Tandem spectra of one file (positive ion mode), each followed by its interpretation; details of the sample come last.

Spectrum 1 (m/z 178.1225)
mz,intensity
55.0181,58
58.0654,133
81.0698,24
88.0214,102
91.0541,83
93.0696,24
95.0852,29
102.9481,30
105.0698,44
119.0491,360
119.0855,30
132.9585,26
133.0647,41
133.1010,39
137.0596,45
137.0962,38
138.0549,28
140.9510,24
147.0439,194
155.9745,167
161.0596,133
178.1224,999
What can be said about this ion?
Main product ions: 119.0491 C8H7O+, 91.0541 C7H7+, 58.0654 C3H8N+, 55.0181 C3H3O+. Ion formula C11H16NO+; adduct and structure open. Estimated probability 0.94. Retention time: 8.1 min.
Possible structures for C11H16NO [M]+ (probability): trimethyl(phenacyl)azanium, C[N+](C)(C)CC(=O)c1ccccc1 29% | (2-formylphenyl)methyl-trimethylazanium, C[N+](C)(C)Cc1ccccc1C=O 6% | not listed 65%

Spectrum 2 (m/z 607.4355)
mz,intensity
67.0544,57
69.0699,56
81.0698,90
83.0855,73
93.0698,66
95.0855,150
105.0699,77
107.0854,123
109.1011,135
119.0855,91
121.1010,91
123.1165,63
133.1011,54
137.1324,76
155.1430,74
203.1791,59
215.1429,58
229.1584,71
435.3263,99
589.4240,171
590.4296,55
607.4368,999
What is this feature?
Main product ions: 589.4240 C39H57O4+, 109.1011 C8H13+, 107.0854 C8H11+, 95.0855 C7H11+. The ion is best explained as C39H59O5+. Retention time: 8.1 min.

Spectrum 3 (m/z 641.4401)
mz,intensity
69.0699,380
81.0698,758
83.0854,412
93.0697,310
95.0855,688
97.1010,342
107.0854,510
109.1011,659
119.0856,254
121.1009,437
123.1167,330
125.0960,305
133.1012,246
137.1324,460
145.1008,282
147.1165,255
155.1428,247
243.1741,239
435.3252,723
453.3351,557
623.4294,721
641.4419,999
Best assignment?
Assigned ions: 623.4294 C39H59O6+, 435.3252 C30H43O2+, 95.0855 C7H11+, 81.0698 C6H9+. Ion formula probably C39H61O7+. Estimated probability 0.87. Retention time: 8.2 min.

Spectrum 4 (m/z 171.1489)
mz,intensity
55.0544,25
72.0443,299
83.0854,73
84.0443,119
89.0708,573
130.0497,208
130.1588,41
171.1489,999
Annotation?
Peaks explained: 89.0708 C3H9N2O+, 84.0443 C4H6NO+, 83.0854 C6H11+, 72.0443 C3H6NO+, 55.0544 C4H7+. Likely formula C9H18N2O ([M+H]+, ion C9H19N2O+). Estimated probability 0.92. Retention time: 8.3 min.
Possible structures for C9H18N2O [M+H]+ (probability): 3-Cyclohexyl-1,1-dimethylurea, CN(C)C(=O)NC1CCCCC1 14% | not listed 86%

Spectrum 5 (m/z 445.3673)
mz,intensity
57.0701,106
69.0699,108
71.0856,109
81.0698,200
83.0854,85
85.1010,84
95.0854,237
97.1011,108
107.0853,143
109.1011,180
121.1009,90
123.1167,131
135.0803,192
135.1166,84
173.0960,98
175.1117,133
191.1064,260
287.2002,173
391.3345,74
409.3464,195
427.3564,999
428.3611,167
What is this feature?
Peaks explained: 427.3564 C29H47O2+, 409.3464 C29H45O+, 135.0803 C9H11O+, 109.1011 C8H13+, 95.0854 C7H11+, 81.0698 C6H9+. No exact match. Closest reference: cholestan-6-oxo-3,5-diol (LMST01010126), CC(C)CCCC(C)C1CCC2C3CC(=O)C4(O)CC(O)CCC4(C)C3CCC12C ([M+H-H2O]+ 401.3414), shifted by +44.0262 (+C2H4O). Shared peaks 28, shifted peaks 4. Ion formula C29H49O3+. The scaffold is a hypothesis. Retention time: 8.3 min.

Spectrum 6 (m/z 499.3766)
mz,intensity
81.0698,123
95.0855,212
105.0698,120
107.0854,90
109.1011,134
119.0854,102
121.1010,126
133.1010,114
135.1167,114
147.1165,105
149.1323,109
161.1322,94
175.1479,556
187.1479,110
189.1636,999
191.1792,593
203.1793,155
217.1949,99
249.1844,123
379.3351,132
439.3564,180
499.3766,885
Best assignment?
Fragment formulas: 439.3564 C30H47O2+, 203.1793 C15H23+, 191.1792 C14H23+, 189.1636 C14H21+, 175.1479 C13H19+, 95.0855 C7H11+. Ion formula C32H51O4+; adduct and structure open. Likely class: Prenol lipids. Estimated probability 1.00. Retention time: 8.3 min.

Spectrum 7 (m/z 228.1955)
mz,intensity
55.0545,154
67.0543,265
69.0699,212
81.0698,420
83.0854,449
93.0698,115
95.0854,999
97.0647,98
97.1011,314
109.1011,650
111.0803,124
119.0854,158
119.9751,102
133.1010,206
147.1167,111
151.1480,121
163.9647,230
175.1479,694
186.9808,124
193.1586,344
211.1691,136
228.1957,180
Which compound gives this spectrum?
Peaks explained: 175.1479 C13H19+, 109.1011 C8H13+, 95.0854 C7H11+. Ion formula C13H26NO2+; adduct and structure open. Estimated probability 1.00. Retention time: 8.3 min.

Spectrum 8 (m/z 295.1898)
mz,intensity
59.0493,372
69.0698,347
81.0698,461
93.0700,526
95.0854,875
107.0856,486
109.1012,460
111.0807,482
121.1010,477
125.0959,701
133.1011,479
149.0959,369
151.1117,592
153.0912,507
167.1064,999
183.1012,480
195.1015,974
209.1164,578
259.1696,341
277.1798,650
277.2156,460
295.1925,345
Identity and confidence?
Fragment formulas: 277.1798 C17H25O3+, 195.1015 C11H15O3+, 167.1064 C10H15O2+, 95.0854 C7H11+. Ion formula C17H27O4+; adduct and structure open. Estimated probability 1.00. Retention time: 8.3 min.

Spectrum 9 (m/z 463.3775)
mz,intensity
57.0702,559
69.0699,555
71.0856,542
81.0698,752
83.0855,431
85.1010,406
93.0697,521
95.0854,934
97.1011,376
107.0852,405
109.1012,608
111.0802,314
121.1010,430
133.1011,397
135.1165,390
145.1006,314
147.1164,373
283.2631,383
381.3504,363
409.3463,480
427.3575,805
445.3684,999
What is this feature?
Fragments: 445.3684 C29H49O3+, 427.3575 C29H47O2+, 95.0854 C7H11+, 81.0698 C6H9+. Likely formula C29H50O4 ([M+H]+, ion C29H51O4+). Estimated probability 0.84. Retention time: 8.4 min.
Possible structures for C29H50O4 [M+H]+ (probability): CCC(CCC(C)C1CCC2C3COC(=O)C4CC(O)C(O)CC4(C)C3CCC12C)C(C)C 7% | CC(=O)C12OC(C)(CCCC(C)CCCC(C)CCCC(C)C)CCC1(O)C(=O)C(C)=C2C 3% | not listed 90%

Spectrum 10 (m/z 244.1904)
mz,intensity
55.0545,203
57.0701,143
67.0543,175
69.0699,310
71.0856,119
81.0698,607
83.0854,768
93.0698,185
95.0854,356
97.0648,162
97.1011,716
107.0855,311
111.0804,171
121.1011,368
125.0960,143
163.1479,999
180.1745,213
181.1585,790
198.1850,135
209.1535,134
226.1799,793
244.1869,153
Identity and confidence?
Main product ions: 226.1799 C13H24NO2+, 163.1479 C12H19+. Ion formula C13H26NO3+; adduct and structure open. Likely class: Fatty Acyls. Estimated probability 1.00. Retention time: 8.4 min.

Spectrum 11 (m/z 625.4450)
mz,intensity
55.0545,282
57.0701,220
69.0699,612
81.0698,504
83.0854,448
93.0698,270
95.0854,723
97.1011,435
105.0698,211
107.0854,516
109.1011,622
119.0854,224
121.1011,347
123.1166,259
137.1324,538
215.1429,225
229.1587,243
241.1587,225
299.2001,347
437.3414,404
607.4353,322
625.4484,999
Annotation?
Ion formula probably C39H61O6+. Estimated probability 0.56. Retention time: 8.4 min.

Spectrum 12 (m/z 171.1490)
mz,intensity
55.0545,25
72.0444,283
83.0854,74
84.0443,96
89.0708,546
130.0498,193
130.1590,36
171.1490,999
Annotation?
Fragment formulas: 89.0708 C3H9N2O+, 84.0443 C4H6NO+, 83.0854 C6H11+, 72.0444 C3H6NO+. Likely formula C9H18N2O ([M+H]+, ion C9H19N2O+). Estimated probability 0.92. Retention time: 8.4 min.
Possible structures for C9H18N2O [M+H]+ (probability): 3-Cyclohexyl-1,1-dimethylurea, CN(C)C(=O)NC1CCCCC1 14% | not listed 86%

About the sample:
Source given for the study: built environment
Instrument: Q Exactive
Study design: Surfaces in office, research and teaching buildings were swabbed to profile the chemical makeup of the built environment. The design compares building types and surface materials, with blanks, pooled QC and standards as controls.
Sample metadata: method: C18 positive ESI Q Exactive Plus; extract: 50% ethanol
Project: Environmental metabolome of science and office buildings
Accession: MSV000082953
